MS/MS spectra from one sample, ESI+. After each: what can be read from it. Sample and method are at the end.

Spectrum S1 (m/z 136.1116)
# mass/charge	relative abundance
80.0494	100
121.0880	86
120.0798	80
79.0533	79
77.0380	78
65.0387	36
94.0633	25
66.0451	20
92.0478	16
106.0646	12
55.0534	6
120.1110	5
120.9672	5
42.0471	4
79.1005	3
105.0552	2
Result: Composition C9H14N+; not identified further. (p = 1.00). Observed at 1124 s.
Peak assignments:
  55.0534 = C4H7+ (loss of C5H7N)
  65.0387 = C5H5+ (loss of C4H9N)
  77.0380 = C6H5+ (loss of C3H9N)
  79.0533 = C6H7+ (loss of C3H7N)
  80.0494 = C5H6N+ (loss of C4H8)
  106.0646 = C7H8N+ (loss of C2H6)
  120.0798 = C8H10N+ (loss of CH4)
  121.0880 = C8H11N+•

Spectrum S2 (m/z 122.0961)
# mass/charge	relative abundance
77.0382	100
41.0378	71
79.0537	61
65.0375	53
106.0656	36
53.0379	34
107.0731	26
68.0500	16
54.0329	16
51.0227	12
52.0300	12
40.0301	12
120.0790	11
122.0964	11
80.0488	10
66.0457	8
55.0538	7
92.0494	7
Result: C8H12N+; most likely C8H11N as [M+H]+. No structure assigned. Likely class: Pyridines and derivatives. (p = 0.98). Observed at 1119 s.
Chance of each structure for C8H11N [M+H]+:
  2,4,6-Trimethylpyridine, Cc1cc(C)nc(C)c1 0.28
  2,3,6-trimethylpyridine, Cc1ccc(C)c(C)n1 0.06
  2,3,5-Trimethylpyridine, Cc1cnc(C)c(C)c1 0.04
  none of these 0.62
Peak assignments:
  41.0378 = C3H5+ (loss of C5H7N)
  51.0227 = C4H3+ (loss of C4H9N)
  53.0379 = C4H5+ (loss of C4H7N)
  54.0329 = C3H4N+ (loss of C5H8)
  55.0538 = C4H7+ (loss of C4H5N)
  65.0375 = C5H5+ (loss of C3H7N)
  68.0500 = C4H6N+ (loss of C4H6)
  77.0382 = C6H5+ (loss of C2H7N)
  79.0537 = C6H7+ (loss of C2H5N)
  80.0488 = C5H6N+ (loss of C3H6)
  92.0494 = C6H6N+ (loss of C2H6)
  106.0656 = C7H8N+ (loss of CH4)
  107.0731 = C7H9N+•
  122.0964 = C8H12N+ precursor

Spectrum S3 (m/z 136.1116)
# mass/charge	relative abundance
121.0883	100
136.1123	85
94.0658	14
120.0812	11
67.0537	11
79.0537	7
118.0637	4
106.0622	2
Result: Composition C9H14N+; not identified further. (p = 1.00). Observed at 1127 s.
Peak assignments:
  67.0537 = C5H7+ (loss of C4H7N)
  79.0537 = C6H7+ (loss of C3H7N)
  94.0658 = C6H8N+ (loss of C3H6)
  120.0812 = C8H10N+ (loss of CH4)
  121.0883 = C8H11N+•
  136.1123 = C9H14N+ precursor

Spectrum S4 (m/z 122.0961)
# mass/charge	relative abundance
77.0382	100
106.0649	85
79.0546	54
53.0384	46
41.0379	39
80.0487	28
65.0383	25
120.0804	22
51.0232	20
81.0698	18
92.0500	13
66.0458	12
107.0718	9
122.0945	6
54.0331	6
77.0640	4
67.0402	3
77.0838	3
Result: C8H12N+; most likely C8H11N as [M+H]+. No structure assigned. Likely class: Pyridines and derivatives. (p = 1.00). Observed at 1129 s.
Chance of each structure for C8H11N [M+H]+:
  2,4,6-Trimethylpyridine, Cc1cc(C)nc(C)c1 0.28
  2,3,6-trimethylpyridine, Cc1ccc(C)c(C)n1 0.06
  2,3,5-Trimethylpyridine, Cc1cnc(C)c(C)c1 0.04
  none of these 0.62
Peak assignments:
  41.0379 = C3H5+ (loss of C5H7N)
  51.0232 = C4H3+ (loss of C4H9N)
  53.0384 = C4H5+ (loss of C4H7N)
  54.0331 = C3H4N+ (loss of C5H8)
  65.0383 = C5H5+ (loss of C3H7N)
  77.0382 = C6H5+ (loss of C2H7N)
  79.0546 = C6H7+ (loss of C2H5N)
  80.0487 = C5H6N+ (loss of C3H6)
  81.0698 = C6H9+ (loss of C2H3N)
  92.0500 = C6H6N+ (loss of C2H6)
  106.0649 = C7H8N+ (loss of CH4)

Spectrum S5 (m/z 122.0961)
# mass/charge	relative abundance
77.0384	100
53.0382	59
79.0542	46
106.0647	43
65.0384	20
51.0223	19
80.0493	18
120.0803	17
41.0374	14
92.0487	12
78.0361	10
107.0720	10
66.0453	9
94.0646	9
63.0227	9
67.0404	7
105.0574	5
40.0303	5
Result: Composition C8H12N+; not identified further. Likely class: Pyridines and derivatives. (p = 1.00). Observed at 1132 s.
Peak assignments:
  51.0223 = C4H3+ (loss of C4H9N)
  53.0382 = C4H5+ (loss of C4H7N)
  63.0227 = C5H3+ (loss of C3H9N)
  65.0384 = C5H5+ (loss of C3H7N)
  77.0384 = C6H5+ (loss of C2H7N)
  79.0542 = C6H7+ (loss of C2H5N)
  80.0493 = C5H6N+ (loss of C3H6)
  92.0487 = C6H6N+ (loss of C2H6)
  94.0646 = C6H8N+ (loss of C2H4)
  106.0647 = C7H8N+ (loss of CH4)

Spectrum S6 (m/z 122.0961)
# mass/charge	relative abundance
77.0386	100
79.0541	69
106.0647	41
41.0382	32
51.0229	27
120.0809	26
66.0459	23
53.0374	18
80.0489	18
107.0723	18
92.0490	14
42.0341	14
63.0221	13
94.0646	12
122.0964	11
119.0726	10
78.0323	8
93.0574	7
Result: C8H12N+; most likely C8H11N as [M+H]+. No structure assigned. Likely class: Pyridines and derivatives. (p = 0.99). Observed at 1128 s.
Chance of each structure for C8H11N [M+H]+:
  2,4,6-Trimethylpyridine, Cc1cc(C)nc(C)c1 0.28
  2,3,6-trimethylpyridine, Cc1ccc(C)c(C)n1 0.06
  2,3,5-Trimethylpyridine, Cc1cnc(C)c(C)c1 0.04
  none of these 0.62
Peak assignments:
  41.0382 = C3H5+ (loss of C5H7N)
  42.0341 = C2H4N+ (loss of C6H8)
  51.0229 = C4H3+ (loss of C4H9N)
  63.0221 = C5H3+ (loss of C3H9N)
  77.0386 = C6H5+ (loss of C2H7N)
  79.0541 = C6H7+ (loss of C2H5N)
  80.0489 = C5H6N+ (loss of C3H6)
  92.0490 = C6H6N+ (loss of C2H6)
  94.0646 = C6H8N+ (loss of C2H4)
  106.0647 = C7H8N+ (loss of CH4)
  107.0723 = C7H9N+•
  122.0964 = C8H12N+ precursor

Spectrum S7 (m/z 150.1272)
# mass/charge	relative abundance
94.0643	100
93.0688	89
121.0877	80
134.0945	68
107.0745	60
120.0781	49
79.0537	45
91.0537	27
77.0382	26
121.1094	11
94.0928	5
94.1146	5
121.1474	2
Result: Composition C10H16N+; not identified further. (p = 1.00). Observed at 1126 s.
Peak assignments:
  77.0382 = C6H5+ (loss of C4H11N)
  79.0537 = C6H7+ (loss of C4H9N)
  91.0537 = C7H7+ (loss of C3H9N)
  93.0688 = C7H9+ (loss of C3H7N)
  94.0643 = C6H8N+ (loss of C4H8)
  121.0877 = C8H11N+•

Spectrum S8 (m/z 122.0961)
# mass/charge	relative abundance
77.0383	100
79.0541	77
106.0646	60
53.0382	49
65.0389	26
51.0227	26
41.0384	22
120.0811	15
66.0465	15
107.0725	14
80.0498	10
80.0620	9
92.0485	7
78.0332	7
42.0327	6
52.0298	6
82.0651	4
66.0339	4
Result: C8H12N+; most likely C8H11N as [M+H]+. No structure assigned. Likely class: Pyridines and derivatives. (p = 1.00). Observed at 1131 s.
Chance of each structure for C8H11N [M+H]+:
  2,4,6-Trimethylpyridine, Cc1cc(C)nc(C)c1 0.28
  2,3,6-trimethylpyridine, Cc1ccc(C)c(C)n1 0.06
  2,3,5-Trimethylpyridine, Cc1cnc(C)c(C)c1 0.04
  none of these 0.62
Peak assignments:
  41.0384 = C3H5+ (loss of C5H7N)
  51.0227 = C4H3+ (loss of C4H9N)
  53.0382 = C4H5+ (loss of C4H7N)
  65.0389 = C5H5+ (loss of C3H7N)
  77.0383 = C6H5+ (loss of C2H7N)
  78.0332 = C5H4N+ (loss of C3H8)
  79.0541 = C6H7+ (loss of C2H5N)
  80.0498 = C5H6N+ (loss of C3H6)
  92.0485 = C6H6N+ (loss of C2H6)
  106.0646 = C7H8N+ (loss of CH4)
  107.0725 = C7H9N+•

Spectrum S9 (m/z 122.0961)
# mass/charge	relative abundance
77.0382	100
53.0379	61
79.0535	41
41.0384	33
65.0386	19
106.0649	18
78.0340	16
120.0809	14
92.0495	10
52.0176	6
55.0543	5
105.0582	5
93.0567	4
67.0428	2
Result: Composition C8H12N+; not identified further. Likely class: Pyridines and derivatives. (p = 1.00). Observed at 1121 s.
Peak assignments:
  41.0384 = C3H5+ (loss of C5H7N)
  52.0176 = C3H2N+ (loss of C5H10)
  53.0379 = C4H5+ (loss of C4H7N)
  55.0543 = C4H7+ (loss of C4H5N)
  65.0386 = C5H5+ (loss of C3H7N)
  77.0382 = C6H5+ (loss of C2H7N)
  78.0340 = C5H4N+ (loss of C3H8)
  79.0535 = C6H7+ (loss of C2H5N)
  92.0495 = C6H6N+ (loss of C2H6)
  106.0649 = C7H8N+ (loss of CH4)

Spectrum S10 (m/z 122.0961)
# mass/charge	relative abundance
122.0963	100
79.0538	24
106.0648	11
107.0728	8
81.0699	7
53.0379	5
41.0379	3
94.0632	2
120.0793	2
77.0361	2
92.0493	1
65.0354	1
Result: Composition C8H12N+; not identified further. Likely class: Pyridines and derivatives. (p = 1.00). Observed at 1121 s.
Peak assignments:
  41.0379 = C3H5+ (loss of C5H7N)
  53.0379 = C4H5+ (loss of C4H7N)
  79.0538 = C6H7+ (loss of C2H5N)
  81.0699 = C6H9+ (loss of C2H3N)
  92.0493 = C6H6N+ (loss of C2H6)
  106.0648 = C7H8N+ (loss of CH4)
  107.0728 = C7H9N+•
  122.0963 = C8H12N+ precursor

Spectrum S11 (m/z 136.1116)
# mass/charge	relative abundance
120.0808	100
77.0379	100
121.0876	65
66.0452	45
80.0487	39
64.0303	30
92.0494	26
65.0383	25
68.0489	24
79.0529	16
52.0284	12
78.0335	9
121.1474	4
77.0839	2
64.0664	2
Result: Composition C9H14N+; not identified further. Likely class: Pyridines and derivatives. (p = 0.99). Observed at 1127 s.
Peak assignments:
  64.0303 = C5H4+•
  65.0383 = C5H5+ (loss of C4H9N)
  68.0489 = C4H6N+ (loss of C5H8)
  77.0379 = C6H5+ (loss of C3H9N)
  78.0335 = C5H4N+ (loss of C4H10)
  80.0487 = C5H6N+ (loss of C4H8)
  92.0494 = C6H6N+ (loss of C3H8)
  120.0808 = C8H10N+ (loss of CH4)
  121.0876 = C8H11N+•

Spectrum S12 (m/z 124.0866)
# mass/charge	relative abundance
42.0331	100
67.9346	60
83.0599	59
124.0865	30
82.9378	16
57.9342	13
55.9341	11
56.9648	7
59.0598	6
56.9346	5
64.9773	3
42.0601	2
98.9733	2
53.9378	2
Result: Composition C6H10N3+; not identified further. (p = 0.98). Observed at 1138 s.
Peak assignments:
  42.0331 = C2H4N+ (loss of C4H6N2)
  59.0598 = C2H7N2+ (loss of C4H3N)
  83.0599 = C4H7N2+ (loss of C2H3N)
  124.0865 = C6H10N3+ precursor

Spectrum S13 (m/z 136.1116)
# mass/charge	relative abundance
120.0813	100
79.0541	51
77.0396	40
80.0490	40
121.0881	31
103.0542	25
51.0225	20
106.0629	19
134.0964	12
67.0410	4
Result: Composition C9H14N+; not identified further. (p = 1.00). Observed at 1128 s.
Peak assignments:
  51.0225 = C4H3+ (loss of C5H11N)
  79.0541 = C6H7+ (loss of C3H7N)
  80.0490 = C5H6N+ (loss of C4H8)
  120.0813 = C8H10N+ (loss of CH4)
  121.0881 = C8H11N+•

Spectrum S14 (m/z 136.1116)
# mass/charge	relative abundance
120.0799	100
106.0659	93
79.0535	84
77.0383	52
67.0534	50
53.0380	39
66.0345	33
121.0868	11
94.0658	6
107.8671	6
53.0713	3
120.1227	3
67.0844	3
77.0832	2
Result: Composition C9H14N+; not identified further. (p = 1.00). Observed at 1120 s.
Peak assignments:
  53.0380 = C4H5+ (loss of C5H9N)
  66.0345 = C4H4N+ (loss of C5H10)
  67.0534 = C5H7+ (loss of C4H7N)
  77.0383 = C6H5+ (loss of C3H9N)
  79.0535 = C6H7+ (loss of C3H7N)
  94.0658 = C6H8N+ (loss of C3H6)
  120.0799 = C8H10N+ (loss of CH4)

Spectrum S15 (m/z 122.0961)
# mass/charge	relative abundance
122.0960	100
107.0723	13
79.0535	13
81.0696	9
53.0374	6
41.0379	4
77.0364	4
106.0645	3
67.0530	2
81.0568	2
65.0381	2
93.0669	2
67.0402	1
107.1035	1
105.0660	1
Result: Composition C8H12N+; not identified further. Likely class: Pyridines and derivatives. (p = 1.00). Observed at 1124 s.
Peak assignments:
  41.0379 = C3H5+ (loss of C5H7N)
  53.0374 = C4H5+ (loss of C4H7N)
  65.0381 = C5H5+ (loss of C3H7N)
  79.0535 = C6H7+ (loss of C2H5N)
  81.0696 = C6H9+ (loss of C2H3N)
  106.0645 = C7H8N+ (loss of CH4)
  107.0723 = C7H9N+•
  122.0960 = C8H12N+ precursor

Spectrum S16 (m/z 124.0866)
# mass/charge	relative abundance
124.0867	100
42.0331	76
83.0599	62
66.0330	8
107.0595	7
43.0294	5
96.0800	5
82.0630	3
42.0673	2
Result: Composition C6H10N3+; not identified further. (p = 1.00). Observed at 1129 s.
Peak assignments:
  42.0331 = C2H4N+ (loss of C4H6N2)
  66.0330 = C4H4N+ (loss of C2H6N2)
  83.0599 = C4H7N2+ (loss of C2H3N)
  107.0595 = C6H7N2+ (loss of NH3)
  124.0867 = C6H10N3+ precursor

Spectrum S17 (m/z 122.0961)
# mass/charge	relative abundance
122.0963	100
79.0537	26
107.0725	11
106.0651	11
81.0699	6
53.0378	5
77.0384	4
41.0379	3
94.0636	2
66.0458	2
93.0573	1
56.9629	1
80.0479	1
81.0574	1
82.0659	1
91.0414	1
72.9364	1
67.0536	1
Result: C8H12N+; most likely C8H11N as [M+H]+. No structure assigned. Likely class: Pyridines and derivatives. (p = 0.98). Observed at 1132 s.
Chance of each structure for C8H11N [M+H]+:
  2,4,6-Trimethylpyridine, Cc1cc(C)nc(C)c1 0.48
  2,3,6-trimethylpyridine, Cc1ccc(C)c(C)n1 0.06
  none of these 0.46
Peak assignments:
  41.0379 = C3H5+ (loss of C5H7N)
  53.0378 = C4H5+ (loss of C4H7N)
  77.0384 = C6H5+ (loss of C2H7N)
  79.0537 = C6H7+ (loss of C2H5N)
  81.0699 = C6H9+ (loss of C2H3N)
  106.0651 = C7H8N+ (loss of CH4)
  107.0725 = C7H9N+•
  122.0963 = C8H12N+ precursor

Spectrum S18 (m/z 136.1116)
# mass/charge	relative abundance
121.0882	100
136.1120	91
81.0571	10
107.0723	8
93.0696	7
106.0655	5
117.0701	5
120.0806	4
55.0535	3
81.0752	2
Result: Composition C9H14N+; not identified further. (p = 1.00). Observed at 1123 s.
Peak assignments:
  93.0696 = C7H9+ (loss of C2H5N)
  106.0655 = C7H8N+ (loss of C2H6)
  121.0882 = C8H11N+•
  136.1120 = C9H14N+ precursor

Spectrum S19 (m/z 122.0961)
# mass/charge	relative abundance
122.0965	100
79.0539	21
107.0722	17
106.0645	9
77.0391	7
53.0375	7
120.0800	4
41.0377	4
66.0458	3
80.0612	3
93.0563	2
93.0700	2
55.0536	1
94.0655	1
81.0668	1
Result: C8H12N+; most likely C8H11N as [M+H]+. No structure assigned. (p = 0.97). Observed at 1117 s.
Chance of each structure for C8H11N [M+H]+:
  2,4,6-Trimethylpyridine, Cc1cc(C)nc(C)c1 0.48
  2,3,6-trimethylpyridine, Cc1ccc(C)c(C)n1 0.06
  none of these 0.46
Peak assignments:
  41.0377 = C3H5+ (loss of C5H7N)
  53.0375 = C4H5+ (loss of C4H7N)
  55.0536 = C4H7+ (loss of C4H5N)
  77.0391 = C6H5+ (loss of C2H7N)
  79.0539 = C6H7+ (loss of C2H5N)
  93.0700 = C7H9+ (loss of CH3N)
  94.0655 = C6H8N+ (loss of C2H4)
  106.0645 = C7H8N+ (loss of CH4)
  107.0722 = C7H9N+•
  122.0965 = C8H12N+ precursor

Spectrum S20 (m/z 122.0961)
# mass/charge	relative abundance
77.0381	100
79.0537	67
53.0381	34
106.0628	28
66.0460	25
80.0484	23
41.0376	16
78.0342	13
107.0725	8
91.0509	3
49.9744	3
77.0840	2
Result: C8H12N+; most likely C8H11N as [M+H]+. No structure assigned. Likely class: Pyridines and derivatives. (p = 0.98). Observed at 1117 s.
Chance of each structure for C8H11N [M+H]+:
  2,4,6-Trimethylpyridine, Cc1cc(C)nc(C)c1 0.28
  2,3,6-trimethylpyridine, Cc1ccc(C)c(C)n1 0.06
  2,3,5-Trimethylpyridine, Cc1cnc(C)c(C)c1 0.04
  none of these 0.62
Peak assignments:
  41.0376 = C3H5+ (loss of C5H7N)
  53.0381 = C4H5+ (loss of C4H7N)
  77.0381 = C6H5+ (loss of C2H7N)
  78.0342 = C5H4N+ (loss of C3H8)
  79.0537 = C6H7+ (loss of C2H5N)
  80.0484 = C5H6N+ (loss of C3H6)

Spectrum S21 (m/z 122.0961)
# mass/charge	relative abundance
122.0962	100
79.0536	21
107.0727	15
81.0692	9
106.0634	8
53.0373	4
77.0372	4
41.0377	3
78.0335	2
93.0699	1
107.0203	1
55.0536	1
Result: Composition C8H12N+; not identified further. Likely class: Pyridines and derivatives. (p = 1.00). Observed at 1119 s.
Peak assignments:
  41.0377 = C3H5+ (loss of C5H7N)
  78.0335 = C5H4N+ (loss of C3H8)
  79.0536 = C6H7+ (loss of C2H5N)
  81.0692 = C6H9+ (loss of C2H3N)
  93.0699 = C7H9+ (loss of CH3N)
  107.0727 = C7H9N+•
  122.0962 = C8H12N+ precursor

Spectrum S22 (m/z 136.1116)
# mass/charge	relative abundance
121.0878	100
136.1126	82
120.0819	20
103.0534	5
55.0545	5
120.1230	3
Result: Composition C9H14N+; not identified further. (p = 1.00). Observed at 1128 s.
Peak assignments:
  55.0545 = C4H7+ (loss of C5H7N)
  121.0878 = C8H11N+•
  136.1126 = C9H14N+ precursor

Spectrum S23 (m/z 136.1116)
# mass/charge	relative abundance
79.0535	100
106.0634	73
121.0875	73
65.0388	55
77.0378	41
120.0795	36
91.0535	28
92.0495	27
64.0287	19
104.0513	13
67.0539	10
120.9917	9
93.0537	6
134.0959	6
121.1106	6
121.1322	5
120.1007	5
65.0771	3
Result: Composition C9H14N+; not identified further. (p = 1.00). Observed at 1117 s.
Peak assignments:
  65.0388 = C5H5+ (loss of C4H9N)
  67.0539 = C5H7+ (loss of C4H7N)
  77.0378 = C6H5+ (loss of C3H9N)
  79.0535 = C6H7+ (loss of C3H7N)
  91.0535 = C7H7+ (loss of C2H7N)
  92.0495 = C6H6N+ (loss of C3H8)
  120.0795 = C8H10N+ (loss of CH4)
  121.0875 = C8H11N+•

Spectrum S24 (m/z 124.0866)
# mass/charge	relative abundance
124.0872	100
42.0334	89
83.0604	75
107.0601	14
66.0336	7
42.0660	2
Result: Composition C6H10N3+; not identified further. (p = 1.00). Observed at 1131 s.
Peak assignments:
  42.0334 = C2H4N+ (loss of C4H6N2)
  66.0336 = C4H4N+ (loss of C2H6N2)
  83.0604 = C4H7N2+ (loss of C2H3N)
  107.0601 = C6H7N2+ (loss of NH3)
  124.0872 = C6H10N3+ precursor

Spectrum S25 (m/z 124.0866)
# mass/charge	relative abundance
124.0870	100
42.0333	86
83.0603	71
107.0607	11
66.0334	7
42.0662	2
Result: Composition C6H10N3+; not identified further. (p = 1.00). Observed at 1132 s.
Peak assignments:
  42.0333 = C2H4N+ (loss of C4H6N2)
  66.0334 = C4H4N+ (loss of C2H6N2)
  83.0603 = C4H7N2+ (loss of C2H3N)
  107.0607 = C6H7N2+ (loss of NH3)
  124.0870 = C6H10N3+ precursor

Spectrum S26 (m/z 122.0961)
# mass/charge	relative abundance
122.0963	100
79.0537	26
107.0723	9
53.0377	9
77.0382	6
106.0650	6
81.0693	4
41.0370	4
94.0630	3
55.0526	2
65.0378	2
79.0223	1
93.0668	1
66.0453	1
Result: C8H12N+; most likely C8H11N as [M+H]+. No structure assigned. Likely class: Pyridines and derivatives. (p = 0.98). Observed at 1123 s.
Chance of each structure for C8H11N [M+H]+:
  2,4,6-Trimethylpyridine, Cc1cc(C)nc(C)c1 0.48
  2,3,6-trimethylpyridine, Cc1ccc(C)c(C)n1 0.06
  none of these 0.46
Peak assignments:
  53.0377 = C4H5+ (loss of C4H7N)
  65.0378 = C5H5+ (loss of C3H7N)
  77.0382 = C6H5+ (loss of C2H7N)
  79.0537 = C6H7+ (loss of C2H5N)
  81.0693 = C6H9+ (loss of C2H3N)
  106.0650 = C7H8N+ (loss of CH4)
  107.0723 = C7H9N+•
  122.0963 = C8H12N+ precursor

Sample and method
Organism: Aspergillus section Flavi
Acquired on: Agilent Quadrupole Time-of-Flight LC/MS
Study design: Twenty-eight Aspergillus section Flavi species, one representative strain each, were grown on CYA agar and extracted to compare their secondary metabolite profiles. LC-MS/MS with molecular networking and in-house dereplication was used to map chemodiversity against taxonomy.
Sample metadata: material: agar culture plugs; extract: isopropanol:ethyl acetate (1:3) with 1% formic acid; time: 7 days; medium: Czapek yeast agar (CYA)
Dataset: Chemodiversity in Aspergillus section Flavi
